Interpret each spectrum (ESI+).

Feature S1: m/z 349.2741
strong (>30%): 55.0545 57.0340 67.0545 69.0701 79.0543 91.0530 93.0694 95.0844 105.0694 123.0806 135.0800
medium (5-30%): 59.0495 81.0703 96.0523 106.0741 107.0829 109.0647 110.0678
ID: Fragment formulas: 123.0806 C8H11O+, 67.0545 C5H7+, 55.0545 C4H7+. Likely formula C22H36O3 ([M+H]+, ion C22H37O3+). Elutes at 5.0 min.

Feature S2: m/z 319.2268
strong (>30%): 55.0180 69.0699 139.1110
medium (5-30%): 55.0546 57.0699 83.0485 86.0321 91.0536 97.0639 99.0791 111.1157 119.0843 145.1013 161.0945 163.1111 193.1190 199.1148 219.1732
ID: Fragments: 69.0699 C5H9+, 55.0180 C3H3O+. Composition C20H31O3+; not identified further. Elutes at 5.0 min.

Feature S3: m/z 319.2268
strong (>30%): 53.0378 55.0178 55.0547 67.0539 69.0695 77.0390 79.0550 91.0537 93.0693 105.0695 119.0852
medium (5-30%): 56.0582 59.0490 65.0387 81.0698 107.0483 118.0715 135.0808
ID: Main product ions: 91.0537 C7H7+, 77.0390 C6H5+, 67.0539 C5H7+, 55.0547 C4H7+. Composition C20H31O3+; not identified further. Elutes at 5.0 min.

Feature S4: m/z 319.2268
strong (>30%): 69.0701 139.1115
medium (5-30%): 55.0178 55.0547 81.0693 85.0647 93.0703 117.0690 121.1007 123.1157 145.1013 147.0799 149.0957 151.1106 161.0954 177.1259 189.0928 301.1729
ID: Composition C20H31O3+; not identified further. Elutes at 5.0 min.

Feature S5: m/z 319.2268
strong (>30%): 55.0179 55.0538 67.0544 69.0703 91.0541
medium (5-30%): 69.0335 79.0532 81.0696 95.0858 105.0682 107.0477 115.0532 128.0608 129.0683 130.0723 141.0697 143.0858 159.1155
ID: Composition C20H31O3+; not identified further. Elutes at 5.0 min.

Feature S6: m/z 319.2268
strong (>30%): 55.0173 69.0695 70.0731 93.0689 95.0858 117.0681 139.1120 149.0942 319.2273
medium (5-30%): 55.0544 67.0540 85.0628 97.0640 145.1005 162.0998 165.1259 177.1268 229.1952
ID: Peaks explained: 139.1120 C9H15O+, 95.0858 C7H11+, 93.0689 C7H9+, 69.0695 C5H9+, 55.0544 C4H7+, 55.0173 C3H3O+. Composition C20H31O3+; not identified further. Elutes at 5.1 min.

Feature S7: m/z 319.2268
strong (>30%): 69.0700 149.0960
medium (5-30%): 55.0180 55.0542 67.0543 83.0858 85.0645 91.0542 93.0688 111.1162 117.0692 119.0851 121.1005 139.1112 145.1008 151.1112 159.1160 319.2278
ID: Composition C20H31O3+; not identified further. Elutes at 5.1 min.

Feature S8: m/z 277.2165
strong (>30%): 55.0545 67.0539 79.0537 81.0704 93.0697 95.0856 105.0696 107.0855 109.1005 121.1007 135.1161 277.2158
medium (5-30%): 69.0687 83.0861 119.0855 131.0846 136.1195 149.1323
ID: Composition C18H29O2+; not identified further. Elutes at 5.1 min.

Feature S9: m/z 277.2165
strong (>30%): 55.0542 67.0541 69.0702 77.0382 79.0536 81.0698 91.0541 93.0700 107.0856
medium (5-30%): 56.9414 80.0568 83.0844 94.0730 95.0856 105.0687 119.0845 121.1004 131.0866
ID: Composition C18H29O2+; not identified further. Elutes at 5.1 min.

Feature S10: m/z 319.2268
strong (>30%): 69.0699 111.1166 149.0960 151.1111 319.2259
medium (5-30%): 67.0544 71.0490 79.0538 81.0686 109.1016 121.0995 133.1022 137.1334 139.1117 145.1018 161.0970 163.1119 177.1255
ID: Composition C20H31O3+; not identified further. Elutes at 5.1 min.

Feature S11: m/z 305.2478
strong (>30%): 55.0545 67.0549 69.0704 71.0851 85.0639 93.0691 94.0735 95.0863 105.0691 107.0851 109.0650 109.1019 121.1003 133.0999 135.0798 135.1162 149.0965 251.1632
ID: Composition C20H33O2+; not identified further. Elutes at 5.2 min.

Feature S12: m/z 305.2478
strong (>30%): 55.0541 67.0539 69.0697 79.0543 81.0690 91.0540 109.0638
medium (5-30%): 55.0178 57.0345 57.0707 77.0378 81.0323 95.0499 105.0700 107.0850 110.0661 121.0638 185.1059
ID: Composition C20H33O2+; not identified further. Elutes at 5.2 min.

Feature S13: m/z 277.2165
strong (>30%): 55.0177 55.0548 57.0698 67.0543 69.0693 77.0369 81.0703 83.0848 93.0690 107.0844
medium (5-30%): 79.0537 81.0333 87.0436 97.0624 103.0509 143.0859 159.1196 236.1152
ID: Main product ions: 81.0703 C6H9+, 69.0693 C5H9+, 67.0543 C5H7+, 57.0698 C4H9+, 55.0548 C4H7+, 55.0177 C3H3O+. Composition C18H29O2+; not identified further. Elutes at 5.2 min.

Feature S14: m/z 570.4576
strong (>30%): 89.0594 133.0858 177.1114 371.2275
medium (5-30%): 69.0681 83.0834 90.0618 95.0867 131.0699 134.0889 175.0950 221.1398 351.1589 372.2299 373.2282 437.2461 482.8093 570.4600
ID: Peaks explained: 371.2275 C16H35O9+, 133.0858 C6H13O3+, 89.0594 C4H9O2+. Likely formula C29H60O9 ([M+NH4]+, ion C29H64NO9+). Class: Organooxygen compounds. Elutes at 5.3 min.
Structure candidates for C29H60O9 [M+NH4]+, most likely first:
  CCCCCCCCCCCC(C)OCCOCCOCCOCCOCCOCCOCCOCCO: 0.26
  CCCCCCCCCCCCCOCCOCCOCCOCCOCCOCCOCCOCCO: 0.14
  CCCCCCCCCCC(CC)OCCOCCOCCOCCOCCOCCOCCOCCO (in silico): 0.04
  CCCCCCC(CCCCCC)OCCOCCOCCOCCOCCOCCOCCOCCO (in silico): 0.03
  none of these: 0.53

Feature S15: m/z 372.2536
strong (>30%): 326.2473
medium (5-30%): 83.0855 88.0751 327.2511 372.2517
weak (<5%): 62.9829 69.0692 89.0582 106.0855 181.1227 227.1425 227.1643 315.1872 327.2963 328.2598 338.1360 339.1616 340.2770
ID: Main product ions: 326.2473 C22H32NO+, 88.0751 C4H10NO+, 83.0855 C6H11+. Composition C23H34NO3+; not identified further. Elutes at 5.3 min.

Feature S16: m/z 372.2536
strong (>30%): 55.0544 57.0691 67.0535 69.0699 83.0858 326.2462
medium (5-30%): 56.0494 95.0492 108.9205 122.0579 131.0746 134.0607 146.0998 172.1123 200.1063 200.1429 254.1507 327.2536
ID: Tentative composition C23H34NO3+. Elutes at 5.3 min.

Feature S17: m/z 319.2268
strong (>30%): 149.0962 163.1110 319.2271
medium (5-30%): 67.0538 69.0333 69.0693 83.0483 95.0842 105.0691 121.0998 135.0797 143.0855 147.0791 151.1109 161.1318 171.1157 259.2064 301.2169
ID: Composition C20H31O3+; not identified further. Elutes at 5.3 min.

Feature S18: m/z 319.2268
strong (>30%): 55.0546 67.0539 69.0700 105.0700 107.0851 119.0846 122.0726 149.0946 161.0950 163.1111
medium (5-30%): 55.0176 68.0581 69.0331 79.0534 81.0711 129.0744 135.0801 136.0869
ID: Composition C20H31O3+; not identified further. Elutes at 5.3 min.

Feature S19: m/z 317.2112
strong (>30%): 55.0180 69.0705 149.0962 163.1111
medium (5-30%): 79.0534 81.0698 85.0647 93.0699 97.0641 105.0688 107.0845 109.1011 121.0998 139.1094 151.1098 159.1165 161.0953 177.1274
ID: Composition C20H29O3+; not identified further. Elutes at 5.3 min.

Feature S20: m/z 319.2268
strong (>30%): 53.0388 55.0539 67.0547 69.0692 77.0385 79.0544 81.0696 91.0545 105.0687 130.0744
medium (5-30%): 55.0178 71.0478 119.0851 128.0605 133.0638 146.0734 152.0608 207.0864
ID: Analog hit: Dihydrotestosterone | CC12CCC3C(CCC4CC(=O)CCC43C)C1CCC2O | [M+H]+ | delta +27.9949 | +CO. Ion C20H31O3+, neutral C20H30O3. Treat the relationship as a lead only. Elutes at 5.3 min.

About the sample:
Sample origin: Tunicata
Acquired on: 6545 Q-TOF LC/MS
Preparation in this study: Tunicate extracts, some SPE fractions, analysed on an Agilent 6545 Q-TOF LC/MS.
Material: tunicate
Method: Agilent 6545 Q-TOF LC/MS
Study: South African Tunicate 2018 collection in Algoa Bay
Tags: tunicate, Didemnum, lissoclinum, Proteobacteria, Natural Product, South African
